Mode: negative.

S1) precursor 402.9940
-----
(59.013, 3)
(78.958, 100) <O3P- metaphosphate>
(96.968, 10) <H2O4P- dihydrogen phosphate>
(111.019, 35) <C4H3N2O2- (*n1ccc(=O)[nH]c1=O)>
(158.925, 78)
(176.935, 3)
(272.958, 13) <C8H5NO6P2-•>
(305.017, 4)
(384.986, 6)
(402.998, 5)
-----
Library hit: Uridine 5'-diphosphate; C9H14N2O12P2; [M-H]-; O=c1ccn(C2OC(COP(=O)(O)OP(=O)(O)O)C(O)C2O)c(=O)[nH]1.

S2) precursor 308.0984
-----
(59.013, 7) <C2H3O2->
(78.958, 20)
(87.007, 100) <C3H3O3->
(98.060, 16) <C5H8NO->
(103.919, 3)
(134.046, 9)
(170.046, 12)
(230.857, 3)
(247.858, 2)
-----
[M-H]-, C11H19NO9, CC(=O)NC1C(O)CC(O)(C(=O)O)OC1C(O)C(O)CO, N-acetylneuraminate [level 2] Could also be Aceneuramic acid (CC(=O)NC(C(O)CC(=O)C(=O)O)C(O)C(O)C(O)CO). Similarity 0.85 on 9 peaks.

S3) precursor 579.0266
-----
(78.958, 100) <O3P->
(96.968, 28) <H2O4P->
(111.019, 45) <C4H3N2O2->
(158.925, 83)
(254.992, 14)
(272.958, 12)
(305.020, 11) <C14H10O6P->
(323.027, 22)
(384.980, 10) <C10H10O14P->
(402.998, 29)
-----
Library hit: Uridine 5'-diphosphoglucuronic acid; C15H22N2O18P2; [M-H]-; O=C(O)C1OC(OP(=O)(O)OP(=O)(O)OCC2OC(n3ccc(=O)[nH]c3=O)C(O)C2O)C(O)C(O)C1O. A positional isomer or stereoisomer could give the same spectrum.

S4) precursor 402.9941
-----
(78.958, 100) <O3P- metaphosphate>
(96.968, 9) <H2O4P- dihydrogen phosphate>
(111.019, 35) <C4H3N2O2- (*n1ccc(=O)[nH]c1=O)>
(134.045, 3)
(158.925, 72)
(272.957, 12) <C8H5NO6P2-•>
(305.018, 4)
(323.027, 3) <C9H12N2O9P- (*OP(=O)(O)OCC1OC(n2ccc(=O)[nH]c2=O)C(O)C1O)>
(384.986, 5)
(402.996, 6) <precursor>
-----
Putatively Uridine 5'-diphosphate (C9H14N2O12P2, [M-H]-): O=c1ccn(C2OC(COP(=O)(O)OP(=O)(O)O)C(O)C2O)c(=O)[nH]1 Co-elutes with S3, which gives this ion as a fragment: possibly formed in the source.

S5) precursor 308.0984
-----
(59.013, 7) <C2H3O2->
(78.958, 19)
(87.007, 100) <C3H3O3->
(98.060, 16) <C5H8NO->
(103.919, 3)
(134.046, 10)
(134.894, 2)
(170.046, 11)
(230.857, 3)
(247.858, 3)
-----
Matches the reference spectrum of N-acetylneuraminate. Formula C11H19NO9, ion [M-H]-, structure CC(=O)NC1C(O)CC(O)(C(=O)O)OC1C(O)C(O)CO. Ambiguous: Aceneuramic acid (CC(=O)NC(C(O)CC(=O)C(=O)O)C(O)C(O)C(O)CO) fits too. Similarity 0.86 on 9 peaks.

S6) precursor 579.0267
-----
(78.958, 100) <O3P->
(96.968, 28) <H2O4P->
(111.019, 49) <C4H3N2O2->
(158.925, 82)
(254.992, 18)
(272.958, 13)
(305.020, 10) <C14H10O6P->
(323.027, 25)
(384.988, 13)
(402.990, 34)
-----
Neutral formula C15H22N2O18P2 ([M-H]-); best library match Uridine 5'-diphosphoglucuronic acid, SMILES O=C(O)C1OC(OP(=O)(O)OP(=O)(O)OCC2OC(n3ccc(=O)[nH]c3=O)C(O)C2O)C(O)C(O)C1O. No standard was run, so an isomer is possible.

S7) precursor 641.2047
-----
(59.013, 13) <C2H3O2->
(87.007, 100) <C3H3O3->
(98.060, 20) <C5H8NO->
(126.055, 15) <C6H8NO2->
(134.046, 12) <C4H8NO4->
(170.046, 23)
(230.853, 10)
(332.805, 13)
(349.802, 15)
(560.443, 10)
-----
Ion formula C24H37N2O18-; adduct and structure open.
Possible structures for C24H38N2O18 [M-H]- (probability): 6% CC(=O)NC1C(O)CC(OC(CO)C(O)C2OC(O)(C(=O)O)CC(O)C2NC(C)=O)(C(=O)O)OC1C(O)C(O)COC(C)=O; 5% CC(=O)NC1C(O)CC(O)(C(=O)O)OC1C(O)C(CO)OC1(C(=O)O)CC(O)C(NC(C)=O)C(C(OC(C)=O)C(O)CO)O1; 89% other

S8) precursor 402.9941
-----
(78.958, 100) <O3P- metaphosphate>
(96.968, 8) <H2O4P- dihydrogen phosphate>
(111.019, 34) <C4H3N2O2- (*n1ccc(=O)[nH]c1=O)>
(134.046, 3)
(158.925, 72)
(272.958, 12) <C8H5NO6P2-•>
(305.018, 4)
(323.027, 3) <C9H12N2O9P- (*OP(=O)(O)OCC1OC(n2ccc(=O)[nH]c2=O)C(O)C1O)>
(384.987, 5)
(402.998, 6)
-----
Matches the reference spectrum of Uridine 5'-diphosphate. Formula C9H14N2O12P2, ion [M-H]-, structure O=c1ccn(C2OC(COP(=O)(O)OP(=O)(O)O)C(O)C2O)c(=O)[nH]1. Possibly an in-source product of S6.

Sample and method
Species named by the depositors: Rattus norvegicus
MS platform: Thermo Q Exactive HF-X Orbitrap
Preparation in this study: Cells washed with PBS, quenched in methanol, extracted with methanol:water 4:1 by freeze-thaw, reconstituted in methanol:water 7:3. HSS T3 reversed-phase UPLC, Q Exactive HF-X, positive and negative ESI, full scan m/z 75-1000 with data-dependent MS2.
Sample: method: negative ion mode, reversed phase HSS T3; chromatography: Reversed phase; ACQUITY UPLC HSS T3 (100 x 2.1mm,1.8um); material: Rat H9C2 cell line
Dataset: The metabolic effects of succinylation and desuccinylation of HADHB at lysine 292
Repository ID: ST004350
